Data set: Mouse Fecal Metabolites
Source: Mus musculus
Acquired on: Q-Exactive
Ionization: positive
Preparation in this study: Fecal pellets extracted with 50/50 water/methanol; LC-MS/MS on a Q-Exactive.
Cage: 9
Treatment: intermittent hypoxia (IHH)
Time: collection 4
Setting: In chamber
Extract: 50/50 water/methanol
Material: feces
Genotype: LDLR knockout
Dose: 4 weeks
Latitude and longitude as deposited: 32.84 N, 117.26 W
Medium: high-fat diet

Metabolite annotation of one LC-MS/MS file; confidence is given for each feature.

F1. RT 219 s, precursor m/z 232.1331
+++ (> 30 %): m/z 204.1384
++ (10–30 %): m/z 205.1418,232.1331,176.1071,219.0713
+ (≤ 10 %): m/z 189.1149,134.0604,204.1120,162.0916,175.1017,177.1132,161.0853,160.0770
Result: The ion is C14H18NO2+. Confidence 1.00.

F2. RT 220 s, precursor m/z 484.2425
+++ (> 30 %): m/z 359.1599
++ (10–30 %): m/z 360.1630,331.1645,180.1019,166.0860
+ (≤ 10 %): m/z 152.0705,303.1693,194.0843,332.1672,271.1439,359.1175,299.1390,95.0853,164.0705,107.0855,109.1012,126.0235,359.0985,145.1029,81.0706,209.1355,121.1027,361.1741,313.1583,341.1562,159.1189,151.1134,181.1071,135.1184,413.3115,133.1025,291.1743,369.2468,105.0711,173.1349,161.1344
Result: C26H34N3O6+; most likely C26H33N3O6 as [M+H]+. No structure assigned. Likely class: Tetrapyrroles and derivatives. Confidence 0.92.

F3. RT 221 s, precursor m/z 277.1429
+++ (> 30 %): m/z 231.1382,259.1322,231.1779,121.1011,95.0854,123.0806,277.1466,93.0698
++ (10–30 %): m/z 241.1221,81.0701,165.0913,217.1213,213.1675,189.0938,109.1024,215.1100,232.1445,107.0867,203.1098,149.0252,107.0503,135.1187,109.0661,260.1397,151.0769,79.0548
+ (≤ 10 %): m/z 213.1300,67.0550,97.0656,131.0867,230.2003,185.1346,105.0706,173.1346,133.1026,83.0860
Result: The ion is C16H21O4+. Confidence 0.99.
Possible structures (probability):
CC1=C(C)C(=O)C(CCC2(C)CCC(=O)O2)=C(C)C1=O as [M+H]+, p=17%
Tocopheronic acid, CC1=C(C)C(=O)C(CCC(C)(O)CCC(=O)O)=C(C)C1=O as [M+H-H2O]+, p=11%
CC(=CCC1=C(C)C(=O)C(C)=C(C)C1=O)CCC(=O)O as [M+H]+, p=9%
other, p=63%

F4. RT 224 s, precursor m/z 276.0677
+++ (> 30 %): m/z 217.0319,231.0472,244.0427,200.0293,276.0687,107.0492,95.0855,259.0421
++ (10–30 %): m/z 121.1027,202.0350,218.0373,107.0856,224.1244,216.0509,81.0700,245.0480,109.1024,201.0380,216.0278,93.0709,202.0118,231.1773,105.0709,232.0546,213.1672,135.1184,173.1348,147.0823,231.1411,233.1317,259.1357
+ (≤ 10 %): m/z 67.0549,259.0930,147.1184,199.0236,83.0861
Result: The ion is C14H14NO3S+. Confidence 0.90.

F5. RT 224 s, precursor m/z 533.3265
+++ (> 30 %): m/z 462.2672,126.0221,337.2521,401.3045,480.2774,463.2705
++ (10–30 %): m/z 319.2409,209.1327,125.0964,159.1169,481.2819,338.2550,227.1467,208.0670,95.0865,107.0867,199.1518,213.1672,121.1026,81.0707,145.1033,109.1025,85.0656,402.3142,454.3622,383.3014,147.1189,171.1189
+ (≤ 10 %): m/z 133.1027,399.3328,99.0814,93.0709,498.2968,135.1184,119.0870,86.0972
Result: [M+NH4]+ of C26H45NO7S. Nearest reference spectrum Taurocholic acid, C1C(O)C2C(CC(O)C3(C)C(C(C)CCC(=O)NCCS(=O)(=O)O)CCC23)C2(C)CCC(O)CC12; the fit is partial, so an isomer is as likely.

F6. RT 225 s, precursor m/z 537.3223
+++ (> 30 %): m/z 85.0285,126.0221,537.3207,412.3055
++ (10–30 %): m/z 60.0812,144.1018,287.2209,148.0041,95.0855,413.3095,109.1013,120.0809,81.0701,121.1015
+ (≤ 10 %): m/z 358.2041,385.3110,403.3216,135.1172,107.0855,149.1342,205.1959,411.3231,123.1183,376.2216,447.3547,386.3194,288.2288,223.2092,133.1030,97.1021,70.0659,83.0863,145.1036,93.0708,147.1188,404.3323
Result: C25H49N2O8S+; most likely C25H48N2O8S as [M+H]+. No structure assigned. Confidence 0.96.
Possible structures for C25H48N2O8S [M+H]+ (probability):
C[N+](C)(C)CC(CC(=O)[O-])OC(=O)CCCCCCCCCCCCCCC(=O)NCCS(=O)(=O)O (in silico), p=21%
other, p=79%

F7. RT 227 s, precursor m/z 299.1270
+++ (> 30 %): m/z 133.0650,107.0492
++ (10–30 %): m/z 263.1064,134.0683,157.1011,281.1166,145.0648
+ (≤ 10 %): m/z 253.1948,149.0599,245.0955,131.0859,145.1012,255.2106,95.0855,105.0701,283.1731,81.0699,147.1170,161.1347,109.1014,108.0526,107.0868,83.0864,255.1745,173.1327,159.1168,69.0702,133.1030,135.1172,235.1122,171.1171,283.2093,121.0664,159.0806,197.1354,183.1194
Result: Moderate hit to Enterolactone, O=C1OCC(Cc2cccc(O)c2)C1Cc1cccc(O)c1; C18H18O4 as [M+H]+. The formula is firmer than the structure.

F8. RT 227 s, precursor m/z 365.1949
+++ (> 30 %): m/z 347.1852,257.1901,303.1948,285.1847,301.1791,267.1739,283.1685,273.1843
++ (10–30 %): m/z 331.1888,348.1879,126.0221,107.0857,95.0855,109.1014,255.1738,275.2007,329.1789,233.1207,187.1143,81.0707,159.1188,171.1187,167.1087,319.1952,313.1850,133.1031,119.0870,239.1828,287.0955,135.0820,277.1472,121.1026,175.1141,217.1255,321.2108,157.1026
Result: The ion is C20H29O6+. Confidence 1.00.

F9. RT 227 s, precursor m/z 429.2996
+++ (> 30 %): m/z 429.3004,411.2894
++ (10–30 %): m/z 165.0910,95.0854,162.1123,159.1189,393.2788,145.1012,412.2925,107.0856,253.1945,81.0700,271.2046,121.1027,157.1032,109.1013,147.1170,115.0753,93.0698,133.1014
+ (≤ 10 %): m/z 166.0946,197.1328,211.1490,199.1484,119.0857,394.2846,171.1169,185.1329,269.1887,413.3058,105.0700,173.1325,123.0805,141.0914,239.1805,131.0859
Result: The ion is C27H41O4+. Confidence 1.00.

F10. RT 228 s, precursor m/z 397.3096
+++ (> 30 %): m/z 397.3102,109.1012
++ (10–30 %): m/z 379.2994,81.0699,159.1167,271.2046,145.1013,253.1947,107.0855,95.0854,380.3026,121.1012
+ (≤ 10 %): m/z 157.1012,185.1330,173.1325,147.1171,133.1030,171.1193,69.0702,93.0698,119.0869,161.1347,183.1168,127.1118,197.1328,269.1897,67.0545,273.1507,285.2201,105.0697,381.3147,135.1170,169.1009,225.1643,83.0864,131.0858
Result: The ion is C27H41O2+. Confidence 1.00.

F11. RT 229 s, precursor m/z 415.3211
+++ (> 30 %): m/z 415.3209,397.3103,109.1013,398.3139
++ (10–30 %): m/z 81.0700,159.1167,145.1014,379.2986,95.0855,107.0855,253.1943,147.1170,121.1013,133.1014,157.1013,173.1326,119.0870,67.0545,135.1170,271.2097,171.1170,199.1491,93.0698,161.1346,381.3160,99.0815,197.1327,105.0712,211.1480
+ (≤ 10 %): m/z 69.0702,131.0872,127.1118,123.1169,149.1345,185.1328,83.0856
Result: The ion is C27H43O3+. Confidence 1.00.
Possible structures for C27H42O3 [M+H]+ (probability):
CC1CCC2(OC1)OC1CC3C4CC=C5CC(O)CCC5(C)C4CCC3C1(C)C2C, p=11%
Pseudodiosgenin, CC1=C(CCC(C)CO)OC2CC3C4CC=C5CC(O)CCC5(C)C4CCC3(C)C12, p=5%
other, p=84%

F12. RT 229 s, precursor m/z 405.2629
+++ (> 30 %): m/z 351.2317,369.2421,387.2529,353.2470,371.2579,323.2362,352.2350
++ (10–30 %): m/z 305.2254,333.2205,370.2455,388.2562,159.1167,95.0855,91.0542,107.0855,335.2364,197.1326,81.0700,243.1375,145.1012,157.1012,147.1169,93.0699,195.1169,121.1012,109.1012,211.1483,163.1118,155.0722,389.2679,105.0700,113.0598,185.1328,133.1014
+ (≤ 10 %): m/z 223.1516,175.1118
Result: The ion is C24H37O5+. Likely class: Steroids and steroid derivatives. Confidence 1.00.
Possible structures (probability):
7beta-hydroxy-3,12-dioxo-5beta-cholan-24-oate, CC(CCC(=O)O)C1CCC2C3C(O)CC4CC(=O)CCC4(C)C3CC(=O)C12C as [M+H]+, p=11%
CC(CCC(=O)O)C1CCC2C3C(O)CC4CC(O)CCC4(C)C3C(O)C(=O)C12C as [M+H-H2O]+, p=3%
other, p=86%
